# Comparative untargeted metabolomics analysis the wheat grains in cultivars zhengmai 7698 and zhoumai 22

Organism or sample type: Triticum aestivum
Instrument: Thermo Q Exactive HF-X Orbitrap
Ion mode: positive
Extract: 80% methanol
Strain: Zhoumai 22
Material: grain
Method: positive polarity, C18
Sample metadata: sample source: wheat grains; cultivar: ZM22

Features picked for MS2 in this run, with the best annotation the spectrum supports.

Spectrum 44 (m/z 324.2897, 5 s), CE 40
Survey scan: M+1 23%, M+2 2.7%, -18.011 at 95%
  62.0608[10000] [C2H8NO+]
  324.2886[7495] [C20H38NO2+ (precursor)]
  300.9592[5332]
  93.0702[1671] [C7H9+]
  95.0860[1594] [C7H11+]
  150.8634[1438]
  152.9509[1324]
  233.9295[1315]
  180.0261[1287]
  110.0971[1161] [C7H12N+]
NAE 18:2, C20H37NO2, [M+H]+; N-acylethanolamine by its class-specific fragments.

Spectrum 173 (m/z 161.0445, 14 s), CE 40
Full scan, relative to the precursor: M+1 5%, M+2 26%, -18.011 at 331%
  113.0236[10000] [C5H5O3+ loss of CH4O2]
  97.0288[3452] [C5H5O2+ loss of CH2O2 + H2O]
  69.0342[2874] [C4H5O+ loss of C2H4O4]
  99.0080[2340] [C4H3O3+ loss of C2H6O2]
  105.0702[1909]
  161.0444[1665] [C6H9O5+ (precursor)]
  125.0239[1415] [C6H5O3+ loss of 2 H2O]
  115.0393[1407] [C5H7O3+ loss of CH2O2]
  85.0291[1360] [C4H5O2+ loss of C2H4O3]
  143.0343[947] [C6H7O4+ loss of H2O]
  133.1013[909]
  133.0648[883]
  119.0854[842]
  55.0186[782] [C3H3O+]
Ion formula C6H9O5+; adduct and structure open.
Possible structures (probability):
  Glucono-1,5-lactone, O=C1OC(CO)C(O)C(O)C1O as [M+H-H2O]+ (0.24)
  ribo-Hexos-3-ulose, O=CC(O)C(=O)C(O)C(O)CO as [M+H-H2O]+ (0.11)
  3-dehydrolevoglucosan, O=C1C(O)C2COC(O2)C1O as [M+H]+ (0.09)
  Gluconic acid, O=C(O)C(O)C(O)C(O)C(O)CO as [M+H-2H2O]+ (0.05)
  something else (0.51)

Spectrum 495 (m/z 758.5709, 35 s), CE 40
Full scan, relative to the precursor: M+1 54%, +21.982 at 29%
  184.0736[10000] [C5H15NO4P+]
  86.0970[2158] [C5H12N+]
  125.0000[1593] [C2H6O4P+]
Level 3: PC 34:2 | C42H80NO8P | [M+H]+.
